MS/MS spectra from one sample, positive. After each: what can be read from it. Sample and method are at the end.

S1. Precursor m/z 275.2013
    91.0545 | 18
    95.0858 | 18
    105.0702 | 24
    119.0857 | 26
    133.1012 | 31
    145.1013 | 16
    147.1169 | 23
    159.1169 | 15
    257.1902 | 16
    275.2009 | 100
Composition C18H27O2+; not identified further. Class: Fatty Acyls. Observed at 5.6 min.
Assigned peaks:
- 91.0545 = C7H7+
- 95.0858 = C7H11+
- 105.0702 = C8H9+
- 119.0857 = C9H11+
- 133.1012 = C10H13+
- 145.1013 = C11H13+
- 147.1169 = C11H15+
- 159.1169 = C12H15+
- 257.1902 = C18H25O+
- 275.2009 = C18H27O2+ (precursor)

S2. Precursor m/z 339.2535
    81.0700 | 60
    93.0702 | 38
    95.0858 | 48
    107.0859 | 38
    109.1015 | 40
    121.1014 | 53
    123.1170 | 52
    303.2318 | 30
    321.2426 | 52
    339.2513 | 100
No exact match. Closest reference: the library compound, CC1=C(CCC(C)CC(=O)O)C2(C)CCCC(C)(C)C2C(=O)C1 ([M+H]+ 321.2424), shifted by +18.0106 (+H2O). That gives C20H35O4+. Treat the relationship as a lead only. Observed at 5.5 min.
Assigned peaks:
- 81.0700 = C6H9+
- 93.0702 = C7H9+
- 95.0858 = C7H11+
- 107.0859 = C8H11+
- 109.1015 = C8H13+
- 121.1014 = C9H13+
- 123.1170 = C9H15+
- 303.2318 = C20H31O2+
- 321.2426 = C20H33O3+
- 339.2513 = C20H35O4+ (precursor)

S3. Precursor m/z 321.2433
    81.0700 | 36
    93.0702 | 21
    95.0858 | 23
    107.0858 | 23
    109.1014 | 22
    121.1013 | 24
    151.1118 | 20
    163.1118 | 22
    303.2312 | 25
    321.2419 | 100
Composition C20H33O3+; not identified further. Observed at 5.7 min.
Assigned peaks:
- 81.0700 = C6H9+
- 93.0702 = C7H9+
- 95.0858 = C7H11+
- 107.0858 = C8H11+
- 109.1014 = C8H13+
- 121.1013 = C9H13+
- 151.1118 = C10H15O+
- 163.1118 = C11H15O+
- 303.2312 = C20H31O2+
- 321.2419 = C20H33O3+ (precursor)

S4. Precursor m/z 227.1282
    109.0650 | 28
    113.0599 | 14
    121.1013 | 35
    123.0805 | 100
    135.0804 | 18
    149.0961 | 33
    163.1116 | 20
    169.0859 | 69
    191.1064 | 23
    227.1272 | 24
Composition C12H19O4+; not identified further. Observed at 5.5 min.
Assigned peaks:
- 109.0650 = C7H9O+
- 113.0599 = C6H9O2+
- 121.1013 = C9H13+
- 123.0805 = C8H11O+
- 135.0804 = C9H11O+
- 149.0961 = C10H13O+
- 163.1116 = C11H15O+
- 169.0859 = C9H13O3+
- 191.1064 = C12H15O2+
- 227.1272 = C12H19O4+ (precursor)

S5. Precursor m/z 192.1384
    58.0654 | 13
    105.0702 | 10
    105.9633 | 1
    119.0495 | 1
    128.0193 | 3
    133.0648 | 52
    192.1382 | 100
Composition C12H18NO+; not identified further. Observed at 5.8 min.
Chance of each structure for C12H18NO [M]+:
- (4-acetylphenyl)methyl-trimethylazanium, CC(=O)c1ccc(C[N+](C)(C)C)cc1 (0.30)
- something else (0.70)
Assigned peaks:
- 58.0654 = C3H8N+
- 105.0702 = C8H9+
- 133.0648 = C9H9O+
- 192.1382 = C12H18NO+ (precursor)

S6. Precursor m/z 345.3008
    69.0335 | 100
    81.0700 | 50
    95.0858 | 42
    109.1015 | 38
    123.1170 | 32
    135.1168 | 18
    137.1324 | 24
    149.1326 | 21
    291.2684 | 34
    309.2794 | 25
C20H41O4+; most likely C20H40O4 as [M+H]+. No structure assigned. Observed at 5.8 min.
Assigned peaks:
- 69.0335 = C4H5O+
- 81.0700 = C6H9+
- 95.0858 = C7H11+
- 109.1015 = C8H13+
- 123.1170 = C9H15+
- 135.1168 = C10H15+
- 137.1324 = C10H17+
- 149.1326 = C11H17+
- 291.2684 = C20H35O+
- 309.2794 = C20H37O2+

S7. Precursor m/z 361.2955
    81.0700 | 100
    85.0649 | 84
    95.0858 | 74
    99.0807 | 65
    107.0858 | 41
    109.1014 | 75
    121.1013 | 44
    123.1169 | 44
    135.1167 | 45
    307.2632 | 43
C20H41O5+; most likely C20H40O5 as [M+H]+. No structure assigned. Observed at 5.5 min.
Assigned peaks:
- 81.0700 = C6H9+
- 85.0649 = C5H9O+
- 95.0858 = C7H11+
- 99.0807 = C6H11O+
- 107.0858 = C8H11+
- 109.1014 = C8H13+
- 121.1013 = C9H13+
- 123.1169 = C9H15+
- 135.1167 = C10H15+
- 307.2632 = C20H35O2+

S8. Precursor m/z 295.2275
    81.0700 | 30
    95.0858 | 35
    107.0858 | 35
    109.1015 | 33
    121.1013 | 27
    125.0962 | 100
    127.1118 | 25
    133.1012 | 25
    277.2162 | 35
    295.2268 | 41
Composition C18H31O3+; not identified further. Observed at 5.7 min.
Assigned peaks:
- 81.0700 = C6H9+
- 95.0858 = C7H11+
- 107.0858 = C8H11+
- 109.1015 = C8H13+
- 121.1013 = C9H13+
- 125.0962 = C8H13O+
- 127.1118 = C8H15O+
- 133.1012 = C10H13+
- 277.2162 = C18H29O2+
- 295.2268 = C18H31O3+ (precursor)

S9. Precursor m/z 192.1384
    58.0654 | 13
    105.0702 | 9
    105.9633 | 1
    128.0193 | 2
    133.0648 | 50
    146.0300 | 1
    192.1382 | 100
Composition C12H18NO+; not identified further. Observed at 5.7 min.
Chance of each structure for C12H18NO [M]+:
- (4-acetylphenyl)methyl-trimethylazanium, CC(=O)c1ccc(C[N+](C)(C)C)cc1 (0.30)
- something else (0.70)
Assigned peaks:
- 58.0654 = C3H8N+
- 105.0702 = C8H9+
- 133.0648 = C9H9O+
- 192.1382 = C12H18NO+ (precursor)

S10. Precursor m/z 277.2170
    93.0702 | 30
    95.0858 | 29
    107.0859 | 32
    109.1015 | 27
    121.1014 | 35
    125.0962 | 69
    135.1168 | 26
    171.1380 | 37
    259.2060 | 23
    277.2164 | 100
Composition C18H29O2+; not identified further. Possibly formed in the source. Observed at 5.8 min.
Assigned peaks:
- 93.0702 = C7H9+
- 95.0858 = C7H11+
- 107.0859 = C8H11+
- 109.1015 = C8H13+
- 121.1014 = C9H13+
- 125.0962 = C8H13O+
- 135.1168 = C10H15+
- 171.1380 = C10H19O2+
- 259.2060 = C18H27O+
- 277.2164 = C18H29O2+ (precursor)

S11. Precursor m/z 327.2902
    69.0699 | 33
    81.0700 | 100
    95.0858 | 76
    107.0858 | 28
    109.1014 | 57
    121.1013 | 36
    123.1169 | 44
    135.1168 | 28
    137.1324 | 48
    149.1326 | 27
Composition C20H39O3+; not identified further. Observed at 5.8 min.
Assigned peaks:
- 69.0699 = C5H9+
- 81.0700 = C6H9+
- 95.0858 = C7H11+
- 107.0858 = C8H11+
- 109.1014 = C8H13+
- 121.1013 = C9H13+
- 123.1169 = C9H15+
- 135.1168 = C10H15+
- 137.1324 = C10H17+
- 149.1326 = C11H17+

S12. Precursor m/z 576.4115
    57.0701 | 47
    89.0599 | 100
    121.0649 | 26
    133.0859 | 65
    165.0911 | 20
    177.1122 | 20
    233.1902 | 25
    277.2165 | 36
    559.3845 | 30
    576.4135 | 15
Composition C30H58NO9+; not identified further. Observed at 5.5 min.
Assigned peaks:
- 57.0701 = C4H9+
- 89.0599 = C4H9O2+
- 121.0649 = C8H9O+
- 133.0859 = C6H13O3+
- 165.0911 = C10H13O2+
- 177.1122 = C8H17O4+
- 233.1902 = C16H25O+
- 277.2165 = C18H29O2+
- 559.3845 = C30H55O9+
- 576.4135 = C30H58NO9+ (precursor)

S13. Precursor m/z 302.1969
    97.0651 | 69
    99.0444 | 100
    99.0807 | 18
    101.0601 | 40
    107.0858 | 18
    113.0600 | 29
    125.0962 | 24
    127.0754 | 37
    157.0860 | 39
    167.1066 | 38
Composition C15H28NO5+; not identified further. Observed at 5.6 min.
Assigned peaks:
- 97.0651 = C6H9O+
- 99.0444 = C5H7O2+
- 99.0807 = C6H11O+
- 101.0601 = C5H9O2+
- 107.0858 = C8H11+
- 113.0600 = C6H9O2+
- 125.0962 = C8H13O+
- 127.0754 = C7H11O2+
- 157.0860 = C8H13O3+
- 167.1066 = C10H15O2+

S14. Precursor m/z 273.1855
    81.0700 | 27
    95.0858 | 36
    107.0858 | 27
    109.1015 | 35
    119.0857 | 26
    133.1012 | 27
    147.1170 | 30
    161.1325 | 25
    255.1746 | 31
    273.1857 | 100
Composition C18H25O2+; not identified further. Observed at 5.8 min.
Assigned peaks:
- 81.0700 = C6H9+
- 95.0858 = C7H11+
- 107.0858 = C8H11+
- 109.1015 = C8H13+
- 119.0857 = C9H11+
- 133.1012 = C10H13+
- 147.1170 = C11H15+
- 161.1325 = C12H17+
- 255.1746 = C18H23O+
- 273.1857 = C18H25O2+ (precursor)

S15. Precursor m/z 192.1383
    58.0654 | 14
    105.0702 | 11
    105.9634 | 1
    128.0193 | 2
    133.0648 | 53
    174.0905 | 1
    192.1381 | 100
Composition C12H18NO+; not identified further. Observed at 5.6 min.
Chance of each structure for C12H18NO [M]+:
- (4-acetylphenyl)methyl-trimethylazanium, CC(=O)c1ccc(C[N+](C)(C)C)cc1 (0.30)
- something else (0.70)
Assigned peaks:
- 58.0654 = C3H8N+
- 105.0702 = C8H9+
- 133.0648 = C9H9O+
- 192.1381 = C12H18NO+ (precursor)

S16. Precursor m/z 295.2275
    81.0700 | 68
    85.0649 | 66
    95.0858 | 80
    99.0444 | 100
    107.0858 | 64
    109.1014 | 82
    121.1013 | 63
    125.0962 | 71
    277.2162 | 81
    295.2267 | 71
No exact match. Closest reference: 1-methyl-4-(6-methylhept-5-en-2-yl)-2,3-dioxabicyclo[2.2.2]oct-5-ene, CC(C)=CCCC(C)C12C=CC(C)(CC1)OO2 ([M+H]+ 237.1849), shifted by +58.0419 (+C3H6O). Formula C18H30O3, [M+H]+. The link is tentative. Observed at 5.5 min.
Assigned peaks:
- 81.0700 = C6H9+
- 85.0649 = C5H9O+
- 95.0858 = C7H11+
- 107.0858 = C8H11+
- 109.1014 = C8H13+
- 121.1013 = C9H13+
- 125.0962 = C8H13O+
- 277.2162 = C18H29O2+
- 295.2267 = C18H31O3+ (precursor)

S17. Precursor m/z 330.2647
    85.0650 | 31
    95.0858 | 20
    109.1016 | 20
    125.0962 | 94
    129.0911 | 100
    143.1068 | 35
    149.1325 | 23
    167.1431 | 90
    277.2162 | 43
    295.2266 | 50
Composition C18H36NO4+; not identified further. Observed at 5.7 min.
Assigned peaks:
- 85.0650 = C5H9O+
- 95.0858 = C7H11+
- 109.1016 = C8H13+
- 125.0962 = C8H13O+
- 129.0911 = C7H13O2+
- 143.1068 = C8H15O2+
- 149.1325 = C11H17+
- 167.1431 = C11H19O+
- 277.2162 = C18H29O2+
- 295.2266 = C18H31O3+

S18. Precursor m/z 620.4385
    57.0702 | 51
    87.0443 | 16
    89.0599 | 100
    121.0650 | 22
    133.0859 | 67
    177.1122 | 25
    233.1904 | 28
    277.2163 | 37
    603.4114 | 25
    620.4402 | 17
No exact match. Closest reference: Nonoxynol-9, CCCCCCCCCc1ccc(OCCOCCOCCOCCOCCOCCOCCOCCOCCO)cc1 ([M+NH4]+ 634.4525), shifted by -14.0157 (-CH2). Ion C32H62NO10+, neutral C32H58O10. Suggests one CH2 fewer (demethylated form or lower homolog). The scaffold is a hypothesis. Observed at 5.8 min.
Assigned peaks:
- 57.0702 = C4H9+
- 87.0443 = C4H7O2+
- 89.0599 = C4H9O2+
- 121.0650 = C8H9O+
- 133.0859 = C6H13O3+
- 177.1122 = C8H17O4+
- 233.1904 = C16H25O+
- 277.2163 = C18H29O2+
- 603.4114 = C32H59O10+
- 620.4402 = C32H62NO10+ (precursor)

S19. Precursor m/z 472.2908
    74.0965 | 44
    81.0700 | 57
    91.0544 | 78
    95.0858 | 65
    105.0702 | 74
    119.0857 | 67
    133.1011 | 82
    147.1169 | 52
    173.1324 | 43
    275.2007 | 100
Ion formula probably C24H42NO8+. Observed at 5.5 min.
Assigned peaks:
- 81.0700 = C6H9+
- 91.0544 = C7H7+
- 95.0858 = C7H11+
- 105.0702 = C8H9+
- 119.0857 = C9H11+
- 133.1011 = C10H13+
- 147.1169 = C11H15+
- 173.1324 = C13H17+
- 275.2007 = C18H27O2+

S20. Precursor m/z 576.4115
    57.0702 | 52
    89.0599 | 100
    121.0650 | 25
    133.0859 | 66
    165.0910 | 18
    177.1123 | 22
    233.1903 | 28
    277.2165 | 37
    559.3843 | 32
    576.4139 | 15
Composition C30H58NO9+; not identified further. Observed at 5.7 min.
Assigned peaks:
- 57.0702 = C4H9+
- 89.0599 = C4H9O2+
- 121.0650 = C8H9O+
- 133.0859 = C6H13O3+
- 165.0910 = C10H13O2+
- 177.1123 = C8H17O4+
- 233.1903 = C16H25O+
- 277.2165 = C18H29O2+
- 559.3843 = C30H55O9+
- 576.4139 = C30H58NO9+ (precursor)

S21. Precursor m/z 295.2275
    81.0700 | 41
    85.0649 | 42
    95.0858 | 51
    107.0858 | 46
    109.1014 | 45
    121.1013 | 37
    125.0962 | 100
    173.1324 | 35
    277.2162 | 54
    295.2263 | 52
Composition C18H31O3+; not identified further. Observed at 5.6 min.
Assigned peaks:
- 81.0700 = C6H9+
- 85.0649 = C5H9O+
- 95.0858 = C7H11+
- 107.0858 = C8H11+
- 109.1014 = C8H13+
- 121.1013 = C9H13+
- 125.0962 = C8H13O+
- 277.2162 = C18H29O2+
- 295.2263 = C18H31O3+ (precursor)

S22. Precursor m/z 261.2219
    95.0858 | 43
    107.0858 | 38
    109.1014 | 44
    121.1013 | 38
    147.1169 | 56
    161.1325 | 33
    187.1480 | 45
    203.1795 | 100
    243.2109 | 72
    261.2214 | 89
Composition C18H29O+; not identified further. Observed at 5.6 min.
Assigned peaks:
- 95.0858 = C7H11+
- 107.0858 = C8H11+
- 109.1014 = C8H13+
- 121.1013 = C9H13+
- 147.1169 = C11H15+
- 161.1325 = C12H17+
- 187.1480 = C14H19+
- 203.1795 = C15H23+
- 243.2109 = C18H27+
- 261.2214 = C18H29O+ (precursor)

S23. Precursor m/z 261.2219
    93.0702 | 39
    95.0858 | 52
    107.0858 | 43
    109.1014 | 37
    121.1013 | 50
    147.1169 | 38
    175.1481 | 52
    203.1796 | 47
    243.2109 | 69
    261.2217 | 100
Composition C18H29O+; not identified further. Observed at 5.5 min.
Assigned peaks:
- 93.0702 = C7H9+
- 95.0858 = C7H11+
- 107.0858 = C8H11+
- 109.1014 = C8H13+
- 121.1013 = C9H13+
- 147.1169 = C11H15+
- 175.1481 = C13H19+
- 203.1796 = C15H23+
- 243.2109 = C18H27+
- 261.2217 = C18H29O+ (precursor)

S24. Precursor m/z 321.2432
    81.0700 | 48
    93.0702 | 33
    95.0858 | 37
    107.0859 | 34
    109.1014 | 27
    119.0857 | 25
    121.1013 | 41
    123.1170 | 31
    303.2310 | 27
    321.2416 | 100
Composition C20H33O3+; not identified further. Observed at 5.5 min.
Assigned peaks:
- 81.0700 = C6H9+
- 93.0702 = C7H9+
- 95.0858 = C7H11+
- 107.0859 = C8H11+
- 109.1014 = C8H13+
- 119.0857 = C9H11+
- 121.1013 = C9H13+
- 123.1170 = C9H15+
- 321.2416 = C20H33O3+ (precursor)

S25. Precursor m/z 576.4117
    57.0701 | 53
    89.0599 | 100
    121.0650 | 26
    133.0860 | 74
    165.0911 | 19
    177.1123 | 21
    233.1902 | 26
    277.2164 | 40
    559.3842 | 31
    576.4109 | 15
Composition C30H58NO9+; not identified further. Observed at 5.8 min.
Assigned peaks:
- 57.0701 = C4H9+
- 89.0599 = C4H9O2+
- 121.0650 = C8H9O+
- 133.0860 = C6H13O3+
- 165.0911 = C10H13O2+
- 177.1123 = C8H17O4+
- 233.1902 = C16H25O+
- 277.2164 = C18H29O2+
- 559.3842 = C30H55O9+
- 576.4109 = C30H58NO9+ (precursor)

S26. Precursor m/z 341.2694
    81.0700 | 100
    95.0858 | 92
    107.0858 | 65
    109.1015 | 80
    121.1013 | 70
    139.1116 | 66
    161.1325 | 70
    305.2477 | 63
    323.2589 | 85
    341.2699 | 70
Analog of FA 18:2;O; mass difference +44.0262, +C2H4O. That gives C20H36O4 ([M+H]+). The formula is firmer than the structure. Observed at 5.7 min.
Assigned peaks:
- 81.0700 = C6H9+
- 95.0858 = C7H11+
- 107.0858 = C8H11+
- 109.1015 = C8H13+
- 121.1013 = C9H13+
- 139.1116 = C9H15O+
- 161.1325 = C12H17+
- 305.2477 = C20H33O2+
- 323.2589 = C20H35O3+
- 341.2699 = C20H37O4+ (precursor)

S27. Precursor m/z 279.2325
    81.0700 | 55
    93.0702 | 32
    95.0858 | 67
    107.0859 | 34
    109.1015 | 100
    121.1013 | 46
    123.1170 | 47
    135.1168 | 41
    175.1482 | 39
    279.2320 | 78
Composition C18H31O2+; not identified further. Class: Fatty Acyls. Observed at 5.7 min.
Assigned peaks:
- 81.0700 = C6H9+
- 93.0702 = C7H9+
- 95.0858 = C7H11+
- 107.0859 = C8H11+
- 109.1015 = C8H13+
- 121.1013 = C9H13+
- 123.1170 = C9H15+
- 135.1168 = C10H15+
- 175.1482 = C13H19+
- 279.2320 = C18H31O2+ (precursor)

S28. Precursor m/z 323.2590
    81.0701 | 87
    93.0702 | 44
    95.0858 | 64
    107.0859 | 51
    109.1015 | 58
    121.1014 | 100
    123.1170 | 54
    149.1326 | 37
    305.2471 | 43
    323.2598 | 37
Composition C20H35O3+; not identified further. Observed at 5.8 min.
Assigned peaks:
- 81.0701 = C6H9+
- 93.0702 = C7H9+
- 95.0858 = C7H11+
- 107.0859 = C8H11+
- 109.1015 = C8H13+
- 121.1014 = C9H13+
- 123.1170 = C9H15+
- 149.1326 = C11H17+
- 305.2471 = C20H33O2+
- 323.2598 = C20H35O3+ (precursor)

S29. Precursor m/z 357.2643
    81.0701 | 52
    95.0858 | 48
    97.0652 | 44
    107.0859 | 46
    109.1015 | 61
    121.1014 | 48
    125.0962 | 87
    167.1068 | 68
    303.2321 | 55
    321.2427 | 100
C20H37O5+; most likely C20H36O5 as [M+H]+. No structure assigned. Observed at 5.6 min.
Assigned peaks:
- 81.0701 = C6H9+
- 95.0858 = C7H11+
- 97.0652 = C6H9O+
- 107.0859 = C8H11+
- 109.1015 = C8H13+
- 121.1014 = C9H13+
- 125.0962 = C8H13O+
- 167.1068 = C10H15O2+
- 303.2321 = C20H31O2+
- 321.2427 = C20H33O3+

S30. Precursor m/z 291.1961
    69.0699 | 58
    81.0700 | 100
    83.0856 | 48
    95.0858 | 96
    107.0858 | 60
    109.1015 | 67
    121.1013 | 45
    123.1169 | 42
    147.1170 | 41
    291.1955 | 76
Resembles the [M+H]+ spectrum of FA 18:4 (m/z 277.2162); the precursor differs by +O -H2. So [M+H]+ of C18H26O3. The scaffold is a hypothesis. Observed at 5.8 min.
Assigned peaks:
- 69.0699 = C5H9+
- 81.0700 = C6H9+
- 83.0856 = C6H11+
- 95.0858 = C7H11+
- 107.0858 = C8H11+
- 109.1015 = C8H13+
- 121.1013 = C9H13+
- 123.1169 = C9H15+
- 147.1170 = C11H15+
- 291.1955 = C18H27O3+ (precursor)

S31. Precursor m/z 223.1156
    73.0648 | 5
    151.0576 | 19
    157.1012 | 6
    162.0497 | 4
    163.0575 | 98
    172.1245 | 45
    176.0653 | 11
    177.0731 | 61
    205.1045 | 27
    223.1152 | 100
Composition C13H19OS+; not identified further. Class: Thiophenols. Observed at 5.7 min.
Assigned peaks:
- 73.0648 = C4H9O+
- 151.0576 = C9H11S+
- 157.1012 = C12H13+
- 163.0575 = C10H11S+
- 172.1245 = C13H16+•
- 176.0653 = C11H12S+•
- 177.0731 = C11H13S+
- 205.1045 = C13H17S+
- 223.1152 = C13H19OS+ (precursor)

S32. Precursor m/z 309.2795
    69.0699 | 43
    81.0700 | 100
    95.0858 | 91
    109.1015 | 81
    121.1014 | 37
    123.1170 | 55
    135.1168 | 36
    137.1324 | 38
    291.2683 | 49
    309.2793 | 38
Composition C20H37O2+; not identified further. Class: Fatty Acyls. Observed at 5.8 min.
Assigned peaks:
- 69.0699 = C5H9+
- 81.0700 = C6H9+
- 95.0858 = C7H11+
- 109.1015 = C8H13+
- 121.1014 = C9H13+
- 123.1170 = C9H15+
- 135.1168 = C10H15+
- 137.1324 = C10H17+
- 291.2683 = C20H35O+
- 309.2793 = C20H37O2+ (precursor)

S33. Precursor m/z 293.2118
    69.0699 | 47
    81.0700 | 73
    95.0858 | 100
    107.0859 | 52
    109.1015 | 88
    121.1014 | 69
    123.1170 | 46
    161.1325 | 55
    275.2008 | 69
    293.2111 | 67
Composition C18H29O3+; not identified further. Observed at 5.8 min.
Assigned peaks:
- 69.0699 = C5H9+
- 81.0700 = C6H9+
- 95.0858 = C7H11+
- 107.0859 = C8H11+
- 109.1015 = C8H13+
- 121.1014 = C9H13+
- 123.1170 = C9H15+
- 161.1325 = C12H17+
- 275.2008 = C18H27O2+
- 293.2111 = C18H29O3+ (precursor)

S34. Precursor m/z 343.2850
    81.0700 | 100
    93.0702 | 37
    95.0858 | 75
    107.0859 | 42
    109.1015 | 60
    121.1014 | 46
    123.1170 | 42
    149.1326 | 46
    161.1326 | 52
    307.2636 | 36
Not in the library, but it fragments like FA 20:2 offset by +34.0055 = +H2O2. Likely C20H38O4, observed as [M+H]+. Treat the relationship as a lead only. Observed at 5.5 min.
Assigned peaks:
- 81.0700 = C6H9+
- 93.0702 = C7H9+
- 95.0858 = C7H11+
- 107.0859 = C8H11+
- 109.1015 = C8H13+
- 121.1014 = C9H13+
- 123.1170 = C9H15+
- 149.1326 = C11H17+
- 161.1326 = C12H17+
- 307.2636 = C20H35O2+

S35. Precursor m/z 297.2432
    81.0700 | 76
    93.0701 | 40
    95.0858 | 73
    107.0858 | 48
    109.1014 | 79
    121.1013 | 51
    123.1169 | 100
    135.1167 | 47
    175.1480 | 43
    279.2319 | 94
Composition C18H33O3+; not identified further. Observed at 5.6 min.
Assigned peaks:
- 81.0700 = C6H9+
- 93.0701 = C7H9+
- 95.0858 = C7H11+
- 107.0858 = C8H11+
- 109.1014 = C8H13+
- 121.1013 = C9H13+
- 123.1169 = C9H15+
- 135.1167 = C10H15+
- 279.2319 = C18H31O2+

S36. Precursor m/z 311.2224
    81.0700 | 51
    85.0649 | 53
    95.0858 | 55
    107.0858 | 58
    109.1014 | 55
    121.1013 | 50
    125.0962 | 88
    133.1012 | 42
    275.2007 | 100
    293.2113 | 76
Composition C18H31O4+; not identified further. Class: Fatty Acyls. Observed at 5.5 min.
Assigned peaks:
- 81.0700 = C6H9+
- 85.0649 = C5H9O+
- 95.0858 = C7H11+
- 107.0858 = C8H11+
- 109.1014 = C8H13+
- 121.1013 = C9H13+
- 125.0962 = C8H13O+
- 133.1012 = C10H13+
- 275.2007 = C18H27O2+
- 293.2113 = C18H29O3+

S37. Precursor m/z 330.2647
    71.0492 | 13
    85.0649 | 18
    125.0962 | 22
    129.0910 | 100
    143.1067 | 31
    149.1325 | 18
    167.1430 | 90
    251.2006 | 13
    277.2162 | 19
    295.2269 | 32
Composition C18H36NO4+; not identified further. Observed at 5.6 min.
Assigned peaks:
- 71.0492 = C4H7O+
- 85.0649 = C5H9O+
- 125.0962 = C8H13O+
- 129.0910 = C7H13O2+
- 143.1067 = C8H15O2+
- 149.1325 = C11H17+
- 167.1430 = C11H19O+
- 251.2006 = C16H27O2+
- 277.2162 = C18H29O2+
- 295.2269 = C18H31O3+

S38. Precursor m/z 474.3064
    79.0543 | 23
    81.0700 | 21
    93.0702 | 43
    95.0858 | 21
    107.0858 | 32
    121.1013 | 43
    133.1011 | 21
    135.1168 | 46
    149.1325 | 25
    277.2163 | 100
C24H44NO8+; most likely C24H40O8 as [M+NH4]+. No structure assigned. Observed at 5.8 min.
Assigned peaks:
- 79.0543 = C6H7+
- 81.0700 = C6H9+
- 93.0702 = C7H9+
- 95.0858 = C7H11+
- 107.0858 = C8H11+
- 121.1013 = C9H13+
- 133.1011 = C10H13+
- 135.1168 = C10H15+
- 149.1325 = C11H17+
- 277.2163 = C18H29O2+

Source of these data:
Study organism: Cyanobacteria
Instrument: Q Exactive
Study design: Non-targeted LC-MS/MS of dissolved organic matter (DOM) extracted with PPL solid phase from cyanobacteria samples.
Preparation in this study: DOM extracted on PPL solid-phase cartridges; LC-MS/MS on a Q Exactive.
Extract: PPL solid phase extraction
Material: dissolved organic matter PPL extract
Title: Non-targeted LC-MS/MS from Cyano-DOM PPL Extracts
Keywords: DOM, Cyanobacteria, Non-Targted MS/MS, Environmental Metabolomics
